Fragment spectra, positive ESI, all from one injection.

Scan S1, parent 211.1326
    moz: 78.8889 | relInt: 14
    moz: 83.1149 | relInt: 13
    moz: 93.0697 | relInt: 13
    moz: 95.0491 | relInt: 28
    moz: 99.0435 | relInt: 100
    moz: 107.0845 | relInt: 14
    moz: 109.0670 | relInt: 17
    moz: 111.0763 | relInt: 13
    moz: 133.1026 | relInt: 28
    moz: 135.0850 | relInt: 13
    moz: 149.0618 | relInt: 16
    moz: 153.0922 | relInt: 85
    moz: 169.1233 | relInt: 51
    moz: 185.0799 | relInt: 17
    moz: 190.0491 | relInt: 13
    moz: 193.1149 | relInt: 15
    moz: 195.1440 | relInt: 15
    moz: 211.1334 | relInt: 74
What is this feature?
Fragment formulas: 153.0922 C9H13O2+, 99.0435 C5H7O2+. The ion is C12H19O3+. Retention time: 141 s.
Possible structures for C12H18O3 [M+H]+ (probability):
3-[(E)-oct-1-enyl]oxolane-2,5-dione, CCCCCCC=CC1CC(=O)OC1=O (0.14)
not listed (0.86)

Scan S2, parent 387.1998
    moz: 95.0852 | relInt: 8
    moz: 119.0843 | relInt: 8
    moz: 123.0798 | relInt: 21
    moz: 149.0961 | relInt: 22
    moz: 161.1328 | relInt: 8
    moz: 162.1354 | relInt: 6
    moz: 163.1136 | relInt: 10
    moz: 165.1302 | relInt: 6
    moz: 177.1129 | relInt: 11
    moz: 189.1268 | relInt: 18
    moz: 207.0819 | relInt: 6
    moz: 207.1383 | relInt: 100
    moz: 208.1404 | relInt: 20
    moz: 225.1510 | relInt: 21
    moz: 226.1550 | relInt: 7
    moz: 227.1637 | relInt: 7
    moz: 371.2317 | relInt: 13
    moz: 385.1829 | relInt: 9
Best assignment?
Peaks explained: 225.1510 C13H21O3+, 207.1383 C13H19O2+, 149.0961 C10H13O+, 123.0798 C8H11O+. Ion C19H31O8+, likely [M+H]+ of C19H30O8; structure open. Retention time: 147 s.

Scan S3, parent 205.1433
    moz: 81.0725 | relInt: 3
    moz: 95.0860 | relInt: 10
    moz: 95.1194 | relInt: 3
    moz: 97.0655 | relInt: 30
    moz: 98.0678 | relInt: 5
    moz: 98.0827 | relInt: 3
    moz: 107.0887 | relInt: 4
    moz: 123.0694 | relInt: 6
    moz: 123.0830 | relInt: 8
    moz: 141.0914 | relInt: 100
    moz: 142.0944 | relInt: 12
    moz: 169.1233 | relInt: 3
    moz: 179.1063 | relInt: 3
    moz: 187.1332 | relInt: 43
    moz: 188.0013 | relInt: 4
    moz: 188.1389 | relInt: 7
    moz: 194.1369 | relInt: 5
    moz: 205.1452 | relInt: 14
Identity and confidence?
Fragment formulas: 187.1332 C10H19O3+, 141.0914 C8H13O2+. Ion C10H21O4+, likely [M+H]+ of C10H20O4; structure open. Retention time: 164 s.

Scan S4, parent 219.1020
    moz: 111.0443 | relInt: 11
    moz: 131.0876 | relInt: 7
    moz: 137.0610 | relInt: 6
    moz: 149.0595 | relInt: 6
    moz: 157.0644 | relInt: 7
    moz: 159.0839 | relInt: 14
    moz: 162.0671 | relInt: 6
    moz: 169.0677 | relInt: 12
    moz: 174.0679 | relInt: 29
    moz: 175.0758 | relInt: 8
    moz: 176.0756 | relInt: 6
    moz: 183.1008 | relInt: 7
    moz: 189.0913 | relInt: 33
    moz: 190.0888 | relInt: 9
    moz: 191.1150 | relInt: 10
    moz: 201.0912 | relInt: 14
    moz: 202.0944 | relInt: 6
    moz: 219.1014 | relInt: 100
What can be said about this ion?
Fragment formulas: 201.0912 C13H13O2+, 189.0913 C12H13O2+, 175.0758 C11H11O2+, 111.0443 C6H7O2+. The ion is C13H15O3+. Retention time: 164 s.

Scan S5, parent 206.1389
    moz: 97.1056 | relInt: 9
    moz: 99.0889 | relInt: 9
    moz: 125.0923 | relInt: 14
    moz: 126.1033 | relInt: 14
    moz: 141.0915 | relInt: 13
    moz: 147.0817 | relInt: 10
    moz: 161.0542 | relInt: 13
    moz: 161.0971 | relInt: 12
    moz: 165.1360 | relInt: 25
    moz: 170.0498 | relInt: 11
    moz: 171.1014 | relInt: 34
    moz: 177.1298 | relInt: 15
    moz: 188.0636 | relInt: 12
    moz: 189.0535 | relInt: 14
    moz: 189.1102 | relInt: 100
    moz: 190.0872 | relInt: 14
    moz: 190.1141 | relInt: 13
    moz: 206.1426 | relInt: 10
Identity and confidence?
Fragments: 189.1102 C9H17O4+, 171.1014 C9H15O3+, 141.0915 C8H13O2+. The ion is C9H20NO4+. Retention time: 188 s.

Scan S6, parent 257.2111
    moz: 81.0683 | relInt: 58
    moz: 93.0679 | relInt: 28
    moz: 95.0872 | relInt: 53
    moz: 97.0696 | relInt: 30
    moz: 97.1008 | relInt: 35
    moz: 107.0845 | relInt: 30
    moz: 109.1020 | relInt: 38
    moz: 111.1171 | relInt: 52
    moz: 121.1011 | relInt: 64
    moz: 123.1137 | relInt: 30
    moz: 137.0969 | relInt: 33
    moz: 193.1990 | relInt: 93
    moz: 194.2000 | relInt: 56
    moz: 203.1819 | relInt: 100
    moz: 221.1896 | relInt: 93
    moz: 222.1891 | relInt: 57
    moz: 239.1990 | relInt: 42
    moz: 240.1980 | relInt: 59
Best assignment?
The ion is C15H29O3+. Retention time: 337 s.

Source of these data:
Mass spectrometer: maXis
Method: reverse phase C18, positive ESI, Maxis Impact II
Run type: blank
Study: Lululemon clothes study
